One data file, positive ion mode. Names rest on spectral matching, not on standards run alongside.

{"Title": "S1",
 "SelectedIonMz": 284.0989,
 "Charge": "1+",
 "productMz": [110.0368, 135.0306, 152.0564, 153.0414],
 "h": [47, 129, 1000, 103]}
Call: C10H14N5O5+; most likely C10H13N5O5 as [M+H]+. No structure assigned. Class: Purine nucleosides. Eluted at 23 s.
Assigned peaks: 135.0306 C5H3N4O+ (C5H11NO4 lost); 152.0564 C5H6N5O+ (C5H8O4 lost); 153.0414 C5H5N4O2+ (C5H9NO3 lost)
Structure candidates for C10H13N5O5 [M+H]+, most likely first: Guanosine, Nc1nc2c(ncn2C2OC(CO)C(O)C2O)c(=O)[nH]1: 0.43; something else: 0.57

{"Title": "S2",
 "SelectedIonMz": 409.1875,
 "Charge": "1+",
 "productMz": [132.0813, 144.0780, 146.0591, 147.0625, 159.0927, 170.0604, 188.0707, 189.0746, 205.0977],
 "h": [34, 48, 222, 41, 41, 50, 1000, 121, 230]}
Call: Ion formula C22H25N4O4+; adduct and structure open. Class: Indoles and derivatives. Eluted at 53 s.
Assigned peaks: 146.0591 C7H6N4+•; 159.0927 C10H11N2+; 170.0604 C11H8NO+; 188.0707 C11H10NO2+; 205.0977 C11H13N2O2+
Structure candidates for C11H12N2O2 [2M+H]+, most likely first: Tryptophan, NC(Cc1c[nH]c2ccccc12)C(=O)O: 0.30; something else: 0.70

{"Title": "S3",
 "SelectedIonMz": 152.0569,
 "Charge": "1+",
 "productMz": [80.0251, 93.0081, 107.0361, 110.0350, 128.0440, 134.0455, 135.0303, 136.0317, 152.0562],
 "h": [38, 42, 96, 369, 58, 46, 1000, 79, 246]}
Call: guanine, C5H5N5O, [M+H]+, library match (level 2). SMILES Nc1nc(O)c2[nH]cnc2n1 Ambiguous: Isoguanine (Nc1nc(=O)[nH]c2nc[nH]c12) fits too. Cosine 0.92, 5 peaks. Possibly an in-source product of S1. Eluted at 21 s.
Assigned peaks: 110.0350 C4H4N3O+ (CH2N2 lost); 134.0455 C5H4N5+ (H2O lost); 135.0303 C5H3N4O+ (NH3 lost); 152.0562 C5H6N5O+ (precursor)

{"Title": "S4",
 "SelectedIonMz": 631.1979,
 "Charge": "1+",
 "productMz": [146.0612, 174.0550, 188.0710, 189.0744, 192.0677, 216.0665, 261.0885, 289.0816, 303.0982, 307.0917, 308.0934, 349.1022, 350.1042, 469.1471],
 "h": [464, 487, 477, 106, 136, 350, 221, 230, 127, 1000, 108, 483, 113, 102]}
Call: C26H35N2O16+; most likely C26H34N2O16 as [M+H]+. No structure assigned. Eluted at 32 s.
Assigned peaks: 146.0612 C9H8NO+; 174.0550 C10H8NO2+; 188.0710 C11H10NO2+; 192.0677 C13H8N2+•; 216.0665 C12H10NO3+; 289.0816 C14H13N2O5+; 303.0982 C15H15N2O5+; 307.0917 C14H15N2O6+; 349.1022 C16H17N2O7+; 469.1471 C20H25N2O11+ (C6H10O5 lost)
Structure candidates for C26H34N2O16 [M+H]+, most likely first: O=C(O)CC(NC(=O)CC1C(=O)N(C2OC(CO)C(OC3OC(CO)C(O)C(O)C3O)C(O)C2O)c2ccccc21)C(=O)O: 0.10; O=C(O)CC(NC(=O)Cc1cn(C2OC(CO)C(O)C(O)C2OC2OC(CO)C(O)C(O)C2O)c2cccc(O)c12)C(=O)O (in silico): 0.03; something else: 0.87

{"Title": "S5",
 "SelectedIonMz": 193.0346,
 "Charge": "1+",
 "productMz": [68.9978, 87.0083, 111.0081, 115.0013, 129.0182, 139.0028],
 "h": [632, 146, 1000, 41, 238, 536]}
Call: Putatively Citric acid (C6H8O7, [M+H]+): O=C(O)CC(O)(CC(=O)O)C(=O)O. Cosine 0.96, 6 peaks. Eluted at 19 s.
Assigned peaks: 68.9978 C3HO2+ (C3H8O5 lost); 87.0083 C3H3O3+ (C3H6O4 lost); 111.0081 C5H3O3+ (CH6O4 lost); 129.0182 C5H5O4+ (CH2O2 + H2O lost)

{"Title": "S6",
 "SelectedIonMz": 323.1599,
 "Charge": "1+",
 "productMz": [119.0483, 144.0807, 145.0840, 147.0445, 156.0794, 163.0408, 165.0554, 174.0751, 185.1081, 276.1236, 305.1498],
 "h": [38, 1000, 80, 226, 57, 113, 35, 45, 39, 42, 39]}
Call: C16H23N2O5+; most likely C16H22N2O5 as [M+H]+. No structure assigned. Eluted at 64 s.
Assigned peaks: 144.0807 C10H10N+ (C6H13NO5 lost); 147.0445 C9H7O2+ (C7H16N2O3 lost); 276.1236 C15H18NO4+ (CH5NO lost)
Structure candidates for C16H22N2O5 [M+H]+, most likely first: OCC1OC(O)C(NCCc2c[nH]c3ccccc23)C(O)C1O (in silico): 0.09; O=CC(NCCc1c[nH]c2ccccc12)C(O)C(O)C(O)CO (in silico): 0.03; OCC1OC(NCCc2c[nH]c3ccccc23)C(O)C(O)C1O (in silico): 0.03; something else: 0.85

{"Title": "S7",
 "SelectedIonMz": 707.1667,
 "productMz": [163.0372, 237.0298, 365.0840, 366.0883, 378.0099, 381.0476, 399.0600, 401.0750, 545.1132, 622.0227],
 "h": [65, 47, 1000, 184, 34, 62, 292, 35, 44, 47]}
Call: No annotation. Eluted at 66 s.

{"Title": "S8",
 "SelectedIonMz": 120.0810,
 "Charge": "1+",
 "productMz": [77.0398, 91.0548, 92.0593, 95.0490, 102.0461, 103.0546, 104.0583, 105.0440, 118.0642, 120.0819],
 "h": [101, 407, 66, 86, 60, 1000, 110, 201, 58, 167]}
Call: Ion formula C8H10N+; adduct and structure open. Eluted at 29 s.
Assigned peaks: 91.0548 C7H7+ (CH3N lost); 103.0546 C8H7+ (NH3 lost); 120.0819 C8H10N+ (precursor)

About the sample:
Source: Solanum lycopersicum
MS platform: maXis
Sample: time: day 3; strain: cherry tomato; setting: Grocery Store; material: tomato fruit; extract: ethanol-water (19:1); treatment: fresh; method: C18 reverse phase, positive ESI, maXis Impact; organic: yes
Data set: Sytem wide MS class 2018 Food group 2 tomato
Tags: tomato, food, GFOP
